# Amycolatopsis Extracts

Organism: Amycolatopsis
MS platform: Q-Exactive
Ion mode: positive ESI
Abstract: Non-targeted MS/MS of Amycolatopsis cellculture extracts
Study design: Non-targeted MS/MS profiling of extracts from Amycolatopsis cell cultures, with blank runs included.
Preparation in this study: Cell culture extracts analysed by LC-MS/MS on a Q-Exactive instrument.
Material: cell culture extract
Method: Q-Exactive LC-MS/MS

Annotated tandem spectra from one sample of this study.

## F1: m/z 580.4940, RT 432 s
107.0855; 10 C8H11+ | 149.0962; 46 C10H13O+ | 163.1118; 6 C11H15O+ | 165.0911; 7 C10H13O2+ | 175.1119; 6 C12H15O+ | 187.1480; 8 C14H19+ | 191.1066; 28 C12H15O2+ | 199.1481; 7 C15H19+ | 201.1637; 25 C15H21+ | 215.1432; 11 C15H19O+ | 219.1017; 12 C13H15O3+ | 229.1587; 64 C16H21O+ | 231.1745; 8 C16H23O+ | 233.1174; 8 C14H17O3+ | 247.1692; 46 C16H23O2+ | 249.1849; 7 C16H25O2+ | 257.1534; 31 C17H21O2+ | 275.1638; 100 C17H23O3+ | 293.1742; 43 C17H25O4+ | 311.1845; 17 C17H27O5+ | 517.4615; 69 C34H61O3+ loss of CH5NO2 | 563.4671; 8 C35H63O5+ loss of NH3
Result: Ion C35H66NO5+, likely [M+NH4]+ of C35H62O5; structure open. (p = 0.98)

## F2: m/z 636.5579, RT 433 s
107.0859; 3 | 119.0855; 3 | 121.1011; 8 C9H13+ | 135.1168; 3 | 137.0685; 7 | 149.0603; 3 | 149.0964; 6 C10H13O+ | 163.1119; 8 C11H15O+ | 181.1223; 3 | 191.1066; 8 C12H15O2+ | 209.1175; 6 C12H17O3+ | 219.1749; 6 C15H23O+ | 247.1697; 8 C16H23O2+ | 265.1798; 4 | 281.2474; 3 | 283.2629; 26 C18H35O2+ | 309.2782; 17 C20H37O2+ | 311.2940; 3 | 433.4020; 3 | 461.3979; 5 C30H53O3+ loss of C9H21NO2 | 517.4618; 100 C34H61O3+ loss of C5H13NO2 | 545.4581; 6
Result: Ion C39H74NO5+, likely [M+NH4]+ of C39H70O5; structure open. (p = 0.92)

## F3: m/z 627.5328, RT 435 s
115.0867; 100 C5H11N2O+ | 116.0707; 12 C5H10NO2+ | 133.0970; 3 | 159.0760; 3 | 319.2746; 5 C20H35N2O+ | 323.2690; 5 C19H35N2O2+ | 324.2522; 2 | 337.2848; 19 C20H37N2O2+ | 338.2689; 7 C20H36NO3+ | 341.2805; 2 | 351.3005; 2 | 355.2959; 8 C20H39N2O3+ | 627.5279; 28 C36H71N2O6+ precursor
Result: Ion C36H71N2O6+, likely [M+H]+ of C36H70N2O6; structure open. (p = 0.99)

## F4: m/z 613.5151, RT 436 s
115.0867; 100 C5H11N2O+ | 116.0706; 12 C5H10NO2+ | 133.0971; 3 | 141.0658; 2 | 159.0765; 3 | 209.1903; 2 | 277.2637; 2 | 305.2581; 7 C19H33N2O+ | 323.2692; 28 C19H35N2O2+ | 324.2531; 10 C19H34NO3+ | 341.2802; 15 C19H37N2O3+ | 613.5153; 29 C35H69N2O6+ precursor
Result: Ion C35H69N2O6+, likely [M+H]+ of C35H68N2O6; structure open. Likely class: Carboxylic acids and derivatives. (p = 0.99).
Possible structures for C35H68N2O6 [M+H]+ (probability): CCCCCCCCCCCCCC(O)CC(=O)OC(CCCCCCCCCCC)CC(=O)NC(CCCN)C(=O)O (in silico), p=0.20; none of these, p=0.80

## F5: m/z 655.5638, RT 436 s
97.0761; 2 | 115.0867; 100 C5H11N2O+ | 116.0707; 13 C5H10NO2+ | 133.0972; 2 | 141.0658; 3 | 159.0765; 3 | 333.2897; 3 | 347.3059; 4 C22H39N2O+ | 351.3008; 11 C21H39N2O2+ | 352.2850; 4 | 365.3166; 18 C22H41N2O2+ | 366.3008; 6 C22H40NO3+ | 369.3119; 5 C21H41N2O3+ | 383.3271; 9 C22H43N2O3+ | 655.5634; 33 C38H75N2O6+ precursor
Result: Ion C38H75N2O6+, likely [M+H]+ of C38H74N2O6; structure open. (p = 0.98).
Possible structures for C38H74N2O6 [M+H]+ (probability): CC(C)CCCCCCCCCCCC(CC(=O)NC(CCCN)C(=O)O)OC(=O)CC(O)CCCCCCCCCCC(C)C (in silico), p=0.09; CC(C)CCCCCCCCCCCC(O)CC(=O)NC(CCCNC(=O)CC(O)CCCCCCCCCCC(C)C)C(=O)O (in silico), p=0.03; none of these, p=0.88

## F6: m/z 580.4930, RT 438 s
107.0858; 7 C8H11+ | 149.0962; 32 C10H13O+ | 165.0911; 32 C10H13O2+ | 166.0944; 8 | 191.1067; 20 C12H15O2+ | 201.0908; 7 C13H13O2+ | 201.1638; 14 C15H21+ | 215.1431; 8 C15H19O+ | 219.1017; 13 C13H15O3+ | 225.1125; 17 C12H17O4+ | 226.1155; 8 | 229.1590; 39 C16H21O+ | 247.1692; 34 C16H23O2+ | 249.1848; 7 C16H25O2+ | 255.2313; 7 C16H31O2+ | 257.1534; 19 C17H21O2+ | 275.1639; 100 C17H23O3+ | 283.2620; 7 C18H35O2+ | 293.1743; 43 C17H25O4+ | 311.1848; 13 C17H27O5+ | 517.4614; 56 C34H61O3+ loss of CH5NO2 | 563.4684; 15 C35H63O5+ loss of NH3
Result: Ion C35H66NO5+, likely [M+NH4]+ of C35H62O5; structure open. (p = 0.96)

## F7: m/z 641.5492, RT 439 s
95.0856; 2 | 115.0867; 100 C5H11N2O+ | 116.0707; 13 C5H10NO2+ | 133.0972; 3 | 141.0661; 2 | 159.0764; 4 | 309.2897; 2 | 333.2899; 6 C21H37N2O+ | 351.3008; 24 C21H39N2O2+ | 352.2854; 9 C21H38NO3+ | 369.3113; 14 C21H41N2O3+
Result: Ion C37H73N2O6+, likely [M+H]+ of C37H72N2O6; structure open. (p = 0.96).
Possible structures for C37H72N2O6 [M+H]+ (probability): CCCCCCCCCCCCCC(O)CC(=O)OC(CCCCCCCCCCCCC)CC(=O)NC(CCCN)C(=O)O (in silico), p=0.12; CC(C)CCCCCCCCCCC(O)CC(=O)OC(CCCCCCCCCCC(C)C)CC(=O)NC(CCCN)C(=O)O (in silico), p=0.05; none of these, p=0.83

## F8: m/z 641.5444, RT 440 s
81.0703; 2 | 83.0858; 3 | 115.0867; 100 C5H11N2O+ | 116.0707; 13 C5H10NO2+ | 133.0974; 2 | 141.0658; 2 | 159.0769; 3 | 333.2893; 7 C21H37N2O+ | 351.3009; 27 C21H39N2O2+ | 352.2850; 11 C21H38NO3+ | 369.3110; 14 C21H41N2O3+
Result: Ion C37H73N2O6+, likely [M+H]+ of C37H72N2O6; structure open. (p = 0.96).
Possible structures for C37H72N2O6 [M+H]+ (probability): CCCCCCCCCCCCCC(O)CC(=O)OC(CCCCCCCCCCCCC)CC(=O)NC(CCCN)C(=O)O (in silico), p=0.12; CC(C)CCCCCCCCCCC(O)CC(=O)OC(CCCCCCCCCCC(C)C)CC(=O)NC(CCCN)C(=O)O (in silico), p=0.05; none of these, p=0.83

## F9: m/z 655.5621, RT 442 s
97.0760; 2 | 115.0867; 100 C5H11N2O+ | 116.0707; 12 C5H10NO2+ | 133.0972; 3 | 141.0659; 2 | 159.0767; 3 | 333.2893; 3 | 347.3060; 4 C22H39N2O+ | 351.3012; 10 C21H39N2O2+ | 352.2845; 3 | 365.3166; 17 C22H41N2O2+ | 366.3004; 6 C22H40NO3+ | 369.3110; 5 C21H41N2O3+ | 383.3271; 9 C22H43N2O3+ | 655.5623; 31 C38H75N2O6+ precursor
Result: Ion C38H75N2O6+, likely [M+H]+ of C38H74N2O6; structure open. (p = 0.98).
Possible structures for C38H74N2O6 [M+H]+ (probability): CC(C)CCCCCCCCCCCC(CC(=O)NC(CCCN)C(=O)O)OC(=O)CC(O)CCCCCCCCCCC(C)C (in silico), p=0.09; CC(C)CCCCCCCCCCCC(O)CC(=O)NC(CCCNC(=O)CC(O)CCCCCCCCCCC(C)C)C(=O)O (in silico), p=0.03; none of these, p=0.88

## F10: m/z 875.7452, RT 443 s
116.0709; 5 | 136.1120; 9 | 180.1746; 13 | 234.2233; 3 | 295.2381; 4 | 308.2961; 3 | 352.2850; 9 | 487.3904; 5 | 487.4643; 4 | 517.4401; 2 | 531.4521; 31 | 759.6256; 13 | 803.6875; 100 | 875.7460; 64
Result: Unassigned.

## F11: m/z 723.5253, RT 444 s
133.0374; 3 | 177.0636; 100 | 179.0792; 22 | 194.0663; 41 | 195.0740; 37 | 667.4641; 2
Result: Unknown.

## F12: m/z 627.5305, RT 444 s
97.0761; 2 | 115.0867; 100 C5H11N2O+ | 116.0707; 13 C5H10NO2+ | 133.0971; 3 | 141.0659; 2 | 159.0765; 2 | 319.2740; 6 C20H35N2O+ | 323.2692; 7 C19H35N2O2+ | 324.2517; 2 | 337.2848; 20 C20H37N2O2+ | 338.2688; 7 C20H36NO3+ | 341.2801; 3 | 351.3003; 2 | 355.2959; 11 C20H39N2O3+ | 369.3118; 2 | 627.5296; 32 C36H71N2O6+ precursor
Result: Ion C36H71N2O6+, likely [M+H]+ of C36H70N2O6; structure open. (p = 0.99)
